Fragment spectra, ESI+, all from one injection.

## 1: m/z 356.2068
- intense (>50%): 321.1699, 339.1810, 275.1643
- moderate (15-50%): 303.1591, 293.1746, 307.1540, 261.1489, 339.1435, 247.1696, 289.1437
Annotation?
C18H30NO6+; most likely C18H26O6 as [M+NH4]+. No structure assigned. RT 7.4 min.
Peak assignments: 339.1810 C18H27O6+ loss of NH3 | 321.1699 C18H25O5+ loss of H2O + NH3 | 307.1540 C17H23O5+ loss of CH7NO | 303.1591 C18H23O4+ loss of 2 H2O + NH3 | 293.1746 C17H25O4+ loss of CH5NO2 | 289.1437 C17H21O4+ loss of CH9NO2 | 275.1643 C17H23O3+ loss of CH7NO3 | 261.1489 C16H21O3+ loss of C2H9NO3 | 247.1696 C16H23O2+ loss of C2H7NO4

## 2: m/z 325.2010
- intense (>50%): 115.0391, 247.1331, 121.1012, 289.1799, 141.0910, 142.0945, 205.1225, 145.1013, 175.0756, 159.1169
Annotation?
Ion formula C18H29O5+; adduct and structure open. RT 7.5 min.
Peak assignments: 289.1799 C18H25O3+ loss of 2 H2O | 247.1331 C15H19O3+ loss of C3H10O2 | 205.1225 C13H17O2+ loss of C5H12O3 | 175.0756 C11H11O2+ loss of C7H18O3 | 159.1169 C12H15+ loss of C6H14O5 | 141.0910 C8H13O2+ loss of C10H16O3 | 121.1012 C9H13+ | 115.0391 C5H7O3+

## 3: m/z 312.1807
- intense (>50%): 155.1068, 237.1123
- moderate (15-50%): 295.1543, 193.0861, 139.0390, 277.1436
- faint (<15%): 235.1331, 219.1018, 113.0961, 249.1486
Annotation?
C16H26NO5+; most likely C16H22O5 as [M+NH4]+. No structure assigned. RT 7.4 min.
Peak assignments: 295.1543 C16H23O5+ loss of NH3 | 277.1436 C16H21O4+ loss of H2O + NH3 | 249.1486 C15H21O3+ loss of CH5NO2 | 237.1123 C13H17O4+ loss of C3H9NO | 235.1331 C14H19O3+ loss of C2H7NO2 | 219.1018 C13H15O3+ loss of C3H11NO2 | 193.0861 C11H13O3+ loss of C5H13NO2 | 155.1068 C9H15O2+ loss of C7H11NO3 | 139.0390 C7H7O3+ loss of C9H19NO2 | 113.0961 C7H13O+ loss of C9H13NO4

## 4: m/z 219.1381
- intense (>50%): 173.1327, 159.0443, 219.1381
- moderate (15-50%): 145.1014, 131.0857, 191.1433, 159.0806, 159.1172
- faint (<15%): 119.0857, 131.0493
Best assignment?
Ion formula C14H19O2+; adduct and structure open. RT 7.3 min.
Peak assignments: 219.1381 C14H19O2+ (precursor) | 191.1433 C13H19O+ loss of CO | 173.1327 C13H17+ loss of CH2O2 | 159.1172 C12H15+ loss of C2H4O2 | 159.0806 C11H11O+ loss of C3H8O | 131.0857 C10H11+ loss of C4H8O2 | 131.0493 C9H7O+ loss of C5H12O | 119.0857 C9H11+ loss of C5H8O2

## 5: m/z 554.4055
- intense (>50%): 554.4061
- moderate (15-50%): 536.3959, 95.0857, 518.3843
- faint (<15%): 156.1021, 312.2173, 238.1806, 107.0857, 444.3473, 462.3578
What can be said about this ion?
Ion formula C31H56NO7+; adduct and structure open. RT 7.4 min.
Peak assignments: 554.4061 C31H56NO7+ (precursor) | 536.3959 C31H54NO6+ loss of H2O | 518.3843 C31H52NO5+ loss of 2 H2O | 462.3578 C28H48NO4+ loss of C3H8O3 | 444.3473 C28H46NO3+ loss of C3H10O4 | 312.2173 C17H30NO4+ | 238.1806 C14H24NO2+ | 156.1021 C8H14NO2+ | 107.0857 C8H11+ | 95.0857 C7H11+

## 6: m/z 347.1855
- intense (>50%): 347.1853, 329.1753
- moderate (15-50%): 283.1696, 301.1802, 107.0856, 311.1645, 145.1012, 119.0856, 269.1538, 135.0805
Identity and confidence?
Ion formula C20H27O5+; adduct and structure open. RT 7.4 min.
Peak assignments: 347.1853 C20H27O5+ (precursor) | 329.1753 C20H25O4+ loss of H2O | 311.1645 C20H23O3+ loss of 2 H2O | 301.1802 C19H25O3+ loss of CH2O2 | 283.1696 C19H23O2+ loss of CH2O2 + H2O | 269.1538 C18H21O2+ loss of C2H6O3 | 135.0805 C9H11O+ | 119.0856 C9H11+ | 107.0856 C8H11+

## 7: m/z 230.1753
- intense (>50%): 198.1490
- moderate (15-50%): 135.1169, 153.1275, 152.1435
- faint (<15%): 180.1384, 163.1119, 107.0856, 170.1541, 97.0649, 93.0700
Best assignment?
C12H24NO3+; most likely C12H23NO3 as [M+H]+. No structure assigned. Class: Fatty Acyls. RT 7.3 min.
Peak assignments: 198.1490 C11H20NO2+ loss of CH4O | 180.1384 C11H18NO+ loss of CH6O2 | 170.1541 C10H20NO+ loss of C2H4O2 | 163.1119 C11H15O+ loss of CH9NO2 | 153.1275 C10H17O+ loss of C2H7NO2 | 152.1435 C10H18N+ loss of C2H6O3 | 135.1169 C10H15+ loss of C2H9NO3 | 107.0856 C8H11+ loss of C4H13NO3 | 97.0649 C6H9O+ loss of C6H15NO2 | 93.0700 C7H9+ loss of C5H15NO3

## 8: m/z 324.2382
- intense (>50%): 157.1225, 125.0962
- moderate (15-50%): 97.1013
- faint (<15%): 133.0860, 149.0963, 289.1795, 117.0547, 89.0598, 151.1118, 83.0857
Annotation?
C15H34NO6+; most likely C15H30O6 as [M+NH4]+. No structure assigned. RT 7.4 min.
Peak assignments: 157.1225 C9H17O2+ loss of C6H17NO4 | 151.1118 C10H15O+ loss of C5H19NO5 | 149.0963 C10H13O+ loss of C5H21NO5 | 133.0860 C6H13O3+ loss of C9H21NO3 | 125.0962 C8H13O+ loss of C7H21NO5 | 117.0547 C5H9O3+ | 97.1013 C7H13+ | 89.0598 C4H9O2+ | 83.0857 C6H11+

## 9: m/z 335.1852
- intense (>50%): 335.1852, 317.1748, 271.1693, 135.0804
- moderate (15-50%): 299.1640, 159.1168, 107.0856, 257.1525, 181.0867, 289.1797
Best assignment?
Ion formula C19H27O5+; adduct and structure open. RT 7.4 min.
Peak assignments: 335.1852 C19H27O5+ (precursor) | 317.1748 C19H25O4+ loss of H2O | 299.1640 C19H23O3+ loss of 2 H2O | 289.1797 C18H25O3+ loss of CH2O2 | 271.1693 C18H23O2+ loss of CH2O2 + H2O | 181.0867 C10H13O3+ loss of C9H14O2 | 159.1168 C12H15+ loss of C7H12O5 | 135.0804 C9H11O+ | 107.0856 C8H11+

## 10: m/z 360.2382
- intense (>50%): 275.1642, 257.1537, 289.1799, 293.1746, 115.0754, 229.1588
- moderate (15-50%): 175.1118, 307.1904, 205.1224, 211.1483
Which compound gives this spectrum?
C18H34NO6+; most likely C18H30O6 as [M+NH4]+. No structure assigned. RT 7.5 min.
Peak assignments: 307.1904 C18H27O4+ loss of 2 H2O + NH3 | 293.1746 C17H25O4+ loss of CH9NO2 | 289.1799 C18H25O3+ loss of H9NO3 | 275.1642 C17H23O3+ loss of CH11NO3 | 257.1537 C17H21O2+ loss of CH13NO4 | 229.1588 C16H21O+ loss of C2H13NO5 | 211.1483 C16H19+ loss of C2H15NO6 | 175.1118 C12H15O+ loss of C6H19NO5 | 115.0754 C6H11O2+

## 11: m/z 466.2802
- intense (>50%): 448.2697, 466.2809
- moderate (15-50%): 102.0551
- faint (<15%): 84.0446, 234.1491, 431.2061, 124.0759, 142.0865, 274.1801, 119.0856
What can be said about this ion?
Ion formula C25H40NO7+; adduct and structure open. RT 7.3 min.
Peak assignments: 466.2809 C25H40NO7+ (precursor) | 448.2697 C25H38NO6+ loss of H2O | 274.1801 C17H24NO2+ loss of C8H16O5 | 234.1491 C14H20NO2+ | 142.0865 C7H12NO2+ | 124.0759 C7H10NO+ | 119.0856 C9H11+ | 102.0551 C4H8NO2+ | 84.0446 C4H6NO+

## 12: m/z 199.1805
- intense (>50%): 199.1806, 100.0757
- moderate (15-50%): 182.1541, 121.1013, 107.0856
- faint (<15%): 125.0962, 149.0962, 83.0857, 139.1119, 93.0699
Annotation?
C11H23N2O+; most likely C11H22N2O as [M+H]+. No structure assigned. RT 7.5 min.
Peak assignments: 199.1806 C11H23N2O+ (precursor) | 182.1541 C11H20NO+ loss of NH3 | 139.1119 C9H15O+ loss of C2H8N2 | 125.0962 C8H13O+ loss of C3H10N2 | 121.1013 C9H13+ loss of C2H10N2O | 107.0856 C8H11+ loss of C3H12N2O | 100.0757 C5H10NO+ loss of C6H13N | 93.0699 C7H9+ loss of C4H14N2O | 83.0857 C6H11+ loss of C5H12N2O

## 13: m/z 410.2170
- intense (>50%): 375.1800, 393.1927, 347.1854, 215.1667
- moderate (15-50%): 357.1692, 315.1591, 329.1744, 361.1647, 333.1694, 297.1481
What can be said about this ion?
Ion formula C21H32NO7+; adduct and structure open. RT 7.4 min.
Peak assignments: 375.1800 C21H27O6+ loss of H2O + NH3 | 361.1647 C20H25O6+ loss of CH7NO | 357.1692 C21H25O5+ loss of 2 H2O + NH3 | 347.1854 C20H27O5+ loss of CH5NO2 | 333.1694 C19H25O5+ loss of C2H7NO2 | 329.1744 C20H25O4+ loss of CH7NO3 | 315.1591 C19H23O4+ loss of C2H9NO3 | 297.1481 C19H21O3+ loss of C2H11NO4 | 215.1667 C15H21N+•

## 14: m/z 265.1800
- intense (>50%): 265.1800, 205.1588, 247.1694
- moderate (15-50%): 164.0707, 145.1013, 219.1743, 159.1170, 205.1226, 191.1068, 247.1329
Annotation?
Ion formula C16H25O3+; adduct and structure open. RT 7.5 min.
Peak assignments: 265.1800 C16H25O3+ (precursor) | 247.1694 C16H23O2+ loss of H2O | 219.1743 C15H23O+ loss of CH2O2 | 205.1588 C14H21O+ loss of C2H4O2 | 205.1226 C13H17O2+ loss of C3H8O | 191.1068 C12H15O2+ loss of C4H10O | 159.1170 C12H15+ loss of C4H10O3

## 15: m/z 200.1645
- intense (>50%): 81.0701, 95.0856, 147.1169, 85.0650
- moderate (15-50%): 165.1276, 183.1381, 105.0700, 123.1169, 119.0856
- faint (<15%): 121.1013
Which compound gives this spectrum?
Ion formula C11H22NO2+; adduct and structure open. RT 7.5 min.
Peak assignments: 183.1381 C11H19O2+ loss of NH3 | 165.1276 C11H17O+ loss of H2O + NH3 | 147.1169 C11H15+ loss of 2 H2O + NH3 | 123.1169 C9H15+ loss of C2H7NO2 | 121.1013 C9H13+ loss of C2H9NO2 | 119.0856 C9H11+ loss of C2H11NO2 | 105.0700 C8H9+ loss of C3H13NO2 | 95.0856 C7H11+ loss of C4H11NO2 | 85.0650 C5H9O+ loss of C6H13NO | 81.0701 C6H9+ loss of C5H13NO2

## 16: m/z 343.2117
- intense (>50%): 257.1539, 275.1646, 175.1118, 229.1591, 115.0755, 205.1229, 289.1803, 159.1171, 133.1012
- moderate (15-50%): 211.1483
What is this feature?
C18H31O6+; most likely C18H30O6 as [M+H]+. No structure assigned. RT 7.5 min.
Peak assignments: 289.1803 C18H25O3+ loss of 3 H2O | 275.1646 C17H23O3+ loss of CH8O3 | 257.1539 C17H21O2+ loss of CH10O4 | 229.1591 C16H21O+ loss of C2H10O5 | 211.1483 C16H19+ loss of C2H12O6 | 175.1118 C12H15O+ loss of C6H16O5 | 159.1171 C12H15+ loss of C6H16O6 | 133.1012 C10H13+ | 115.0755 C6H11O2+
Chance of each structure for C18H30O6 [M+H]+: 10% COC(=O)C=C(C)CC1OCC(CC=CC(C)C(C)O)C(O)C1O | 90% not listed

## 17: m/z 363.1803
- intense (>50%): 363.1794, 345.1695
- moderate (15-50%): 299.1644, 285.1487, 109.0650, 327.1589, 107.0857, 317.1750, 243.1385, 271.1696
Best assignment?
Ion formula C20H27O6+; adduct and structure open. RT 7.4 min.
Peak assignments: 363.1794 C20H27O6+ (precursor) | 345.1695 C20H25O5+ loss of H2O | 327.1589 C20H23O4+ loss of 2 H2O | 317.1750 C19H25O4+ loss of CH2O2 | 299.1644 C19H23O3+ loss of CH2O2 + H2O | 285.1487 C18H21O3+ loss of C2H6O3 | 271.1696 C18H23O2+ loss of C2H4O4 | 243.1385 C16H19O2+ loss of C4H8O4 | 109.0650 C7H9O+ | 107.0857 C8H11+

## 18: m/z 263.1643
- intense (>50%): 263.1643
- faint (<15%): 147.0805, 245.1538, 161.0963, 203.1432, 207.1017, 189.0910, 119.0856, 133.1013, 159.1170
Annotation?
Ion formula C16H23O3+; adduct and structure open. RT 7.4 min.
Peak assignments: 263.1643 C16H23O3+ (precursor) | 245.1538 C16H21O2+ loss of H2O | 207.1017 C12H15O3+ loss of C4H8 | 203.1432 C14H19O+ loss of C2H4O2 | 189.0910 C12H13O2+ loss of C4H10O | 161.0963 C11H13O+ loss of C5H10O2 | 159.1170 C12H15+ loss of C4H8O3 | 147.0805 C10H11O+ loss of C6H12O2 | 133.1013 C10H13+ loss of C6H10O3 | 119.0856 C9H11+ loss of C7H12O3

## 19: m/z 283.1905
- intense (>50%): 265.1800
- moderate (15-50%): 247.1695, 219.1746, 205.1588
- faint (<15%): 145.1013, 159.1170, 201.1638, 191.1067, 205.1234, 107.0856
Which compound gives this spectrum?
C16H27O4+; most likely C16H26O4 as [M+H]+. No structure assigned. RT 7.5 min.
Peak assignments: 265.1800 C16H25O3+ loss of H2O | 247.1695 C16H23O2+ loss of 2 H2O | 219.1746 C15H23O+ loss of CH2O2 + H2O | 205.1588 C14H21O+ loss of C2H6O3 | 205.1234 C13H17O2+ loss of C3H10O2 | 201.1638 C15H21+ loss of CH6O4 | 107.0856 C8H11+ loss of C8H16O4

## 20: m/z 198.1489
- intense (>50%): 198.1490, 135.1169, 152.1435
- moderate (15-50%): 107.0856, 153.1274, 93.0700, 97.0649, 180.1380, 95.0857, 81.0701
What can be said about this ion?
Ion formula C11H20NO2+; adduct and structure open. RT 7.3 min.
Peak assignments: 198.1490 C11H20NO2+ (precursor) | 180.1380 C11H18NO+ loss of H2O | 153.1274 C10H17O+ loss of CH3NO | 152.1435 C10H18N+ loss of CH2O2 | 135.1169 C10H15+ loss of CH5NO2 | 107.0856 C8H11+ loss of C3H9NO2 | 97.0649 C6H9O+ loss of C5H11NO | 95.0857 C7H11+ loss of C4H9NO2 | 93.0700 C7H9+ loss of C4H11NO2 | 81.0701 C6H9+ loss of C5H11NO2

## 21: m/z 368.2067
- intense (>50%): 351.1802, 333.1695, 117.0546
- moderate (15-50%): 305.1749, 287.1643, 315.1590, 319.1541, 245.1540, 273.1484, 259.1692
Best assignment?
C19H30NO6+; most likely C19H26O6 as [M+NH4]+. No structure assigned. RT 7.5 min.
Peak assignments: 351.1802 C19H27O6+ loss of NH3 | 333.1695 C19H25O5+ loss of H2O + NH3 | 319.1541 C18H23O5+ loss of CH7NO | 315.1590 C19H23O4+ loss of 2 H2O + NH3 | 305.1749 C18H25O4+ loss of CH5NO2 | 287.1643 C18H23O3+ loss of CH7NO3 | 273.1484 C17H21O3+ loss of C2H9NO3 | 259.1692 C17H23O2+ loss of C2H7NO4 | 245.1540 C16H21O2+ loss of C3H9NO4 | 117.0546 C5H9O3+

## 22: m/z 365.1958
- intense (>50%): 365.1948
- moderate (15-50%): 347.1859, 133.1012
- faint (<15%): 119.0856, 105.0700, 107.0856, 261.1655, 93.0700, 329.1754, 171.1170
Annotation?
C20H29O6+; most likely C20H28O6 as [M+H]+. No structure assigned. RT 7.5 min.
Peak assignments: 365.1948 C20H29O6+ (precursor) | 347.1859 C20H27O5+ loss of H2O | 329.1754 C20H25O4+ loss of 2 H2O | 171.1170 C13H15+ loss of C7H14O6 | 133.1012 C10H13+ | 119.0856 C9H11+ | 107.0856 C8H11+ | 105.0700 C8H9+ | 93.0700 C7H9+

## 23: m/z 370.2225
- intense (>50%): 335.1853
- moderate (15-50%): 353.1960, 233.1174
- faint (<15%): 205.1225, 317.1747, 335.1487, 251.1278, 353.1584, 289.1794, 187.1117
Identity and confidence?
C19H32NO6+; most likely C19H28O6 as [M+NH4]+. No structure assigned. RT 7.3 min.
Peak assignments: 353.1960 C19H29O6+ loss of NH3 | 335.1853 C19H27O5+ loss of H2O + NH3 | 317.1747 C19H25O4+ loss of 2 H2O + NH3 | 289.1794 C18H25O3+ loss of CH7NO3 | 251.1278 C14H19O4+ loss of C5H13NO2 | 205.1225 C13H17O2+ loss of C6H15NO4 | 187.1117 C13H15O+ loss of C6H17NO5

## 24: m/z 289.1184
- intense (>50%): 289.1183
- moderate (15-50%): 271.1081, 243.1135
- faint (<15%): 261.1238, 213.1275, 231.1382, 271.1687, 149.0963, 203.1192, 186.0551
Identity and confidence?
C15H17N2O4+; most likely C15H16N2O4 as [M+H]+. No structure assigned. RT 7.5 min.
Peak assignments: 289.1183 C15H17N2O4+ (precursor) | 271.1081 C15H15N2O3+ loss of H2O | 261.1238 C14H17N2O3+ loss of CO | 243.1135 C14H15N2O2+ loss of CH2O2 | 186.0551 C11H8NO2+ loss of C4H9NO2 | 149.0963 C10H13O+ loss of C5H4N2O3

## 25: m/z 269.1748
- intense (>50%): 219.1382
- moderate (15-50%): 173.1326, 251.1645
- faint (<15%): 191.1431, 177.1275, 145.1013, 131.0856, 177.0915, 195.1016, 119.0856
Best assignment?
C15H25O4+; most likely C15H24O4 as [M+H]+. No structure assigned. RT 7.3 min.
Peak assignments: 251.1645 C15H23O3+ loss of H2O | 219.1382 C14H19O2+ loss of CH6O2 | 191.1431 C13H19O+ loss of C2H6O3 | 177.1275 C12H17O+ loss of C3H8O3 | 173.1326 C13H17+ loss of C2H8O4 | 131.0856 C10H11+ loss of C5H14O4

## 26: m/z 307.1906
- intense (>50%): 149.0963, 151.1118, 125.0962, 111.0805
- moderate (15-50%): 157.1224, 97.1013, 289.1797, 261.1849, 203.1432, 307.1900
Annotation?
Ion formula C18H27O4+; adduct and structure open. RT 7.4 min.
Peak assignments: 307.1900 C18H27O4+ (precursor) | 289.1797 C18H25O3+ loss of H2O | 261.1849 C17H25O2+ loss of CH2O2 | 203.1432 C14H19O+ loss of C4H8O3 | 157.1224 C9H17O2+ loss of C9H10O2 | 151.1118 C10H15O+ loss of C8H12O3 | 149.0963 C10H13O+ loss of C8H14O3 | 125.0962 C8H13O+ loss of C10H14O3 | 111.0805 C7H11O+ loss of C11H16O3 | 97.1013 C7H13+

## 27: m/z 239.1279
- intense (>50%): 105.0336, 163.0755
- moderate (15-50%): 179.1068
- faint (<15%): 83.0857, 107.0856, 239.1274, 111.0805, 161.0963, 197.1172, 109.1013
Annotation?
C13H19O4+; most likely C13H18O4 as [M+H]+. No structure assigned. RT 7.4 min.
Peak assignments: 239.1274 C13H19O4+ (precursor) | 197.1172 C11H17O3+ loss of C2H2O | 179.1068 C11H15O2+ loss of C2H4O2 | 163.0755 C10H11O2+ loss of C3H8O2 | 161.0963 C11H13O+ loss of C2H6O3 | 111.0805 C7H11O+ loss of C6H8O3 | 109.1013 C8H13+ loss of C5H6O4 | 107.0856 C8H11+ loss of C5H8O4 | 105.0336 C7H5O+ loss of C6H14O3 | 83.0857 C6H11+ loss of C7H8O4

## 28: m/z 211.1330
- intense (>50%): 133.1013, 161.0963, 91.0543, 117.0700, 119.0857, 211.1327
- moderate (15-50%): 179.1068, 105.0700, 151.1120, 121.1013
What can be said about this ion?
C12H19O3+; most likely C12H18O3 as [M+H]+. No structure assigned. RT 7.4 min.
Peak assignments: 211.1327 C12H19O3+ (precursor) | 179.1068 C11H15O2+ loss of CH4O | 161.0963 C11H13O+ loss of CH6O2 | 151.1120 C10H15O+ loss of C2H4O2 | 133.1013 C10H13+ loss of C2H6O3 | 121.1013 C9H13+ loss of C3H6O3 | 119.0857 C9H11+ loss of C3H8O3 | 117.0700 C9H9+ loss of C3H10O3 | 105.0700 C8H9+ loss of C4H10O3 | 91.0543 C7H7+ loss of C5H12O3

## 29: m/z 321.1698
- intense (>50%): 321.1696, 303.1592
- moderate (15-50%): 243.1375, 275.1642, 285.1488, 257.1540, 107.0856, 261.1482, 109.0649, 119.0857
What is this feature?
Ion formula C18H25O5+; adduct and structure open. RT 7.4 min.
Peak assignments: 321.1696 C18H25O5+ (precursor) | 303.1592 C18H23O4+ loss of H2O | 285.1488 C18H21O3+ loss of 2 H2O | 275.1642 C17H23O3+ loss of CH2O2 | 261.1482 C16H21O3+ loss of C2H4O2 | 257.1540 C17H21O2+ loss of CH2O2 + H2O | 243.1375 C16H19O2+ loss of C2H6O3 | 119.0857 C9H11+ | 109.0649 C7H9O+ | 107.0856 C8H11+

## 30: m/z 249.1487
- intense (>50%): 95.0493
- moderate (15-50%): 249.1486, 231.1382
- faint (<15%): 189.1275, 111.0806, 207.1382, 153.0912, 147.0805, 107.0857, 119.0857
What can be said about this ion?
Ion formula C15H21O3+; adduct and structure open. RT 7.5 min.
Peak assignments: 249.1486 C15H21O3+ (precursor) | 231.1382 C15H19O2+ loss of H2O | 207.1382 C13H19O2+ loss of C2H2O | 189.1275 C13H17O+ loss of C2H4O2 | 153.0912 C9H13O2+ loss of C6H8O | 147.0805 C10H11O+ loss of C5H10O2 | 119.0857 C9H11+ loss of C6H10O3 | 111.0806 C7H11O+ loss of C8H10O2 | 107.0857 C8H11+ loss of C7H10O3 | 95.0493 C6H7O+ loss of C9H14O2

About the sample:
Source given for the study: Ocean Environmental Samples
Acquired on: Q Exactive
Sample: method: Q Exactive
Dataset: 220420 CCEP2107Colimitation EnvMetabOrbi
Keywords: Ocean
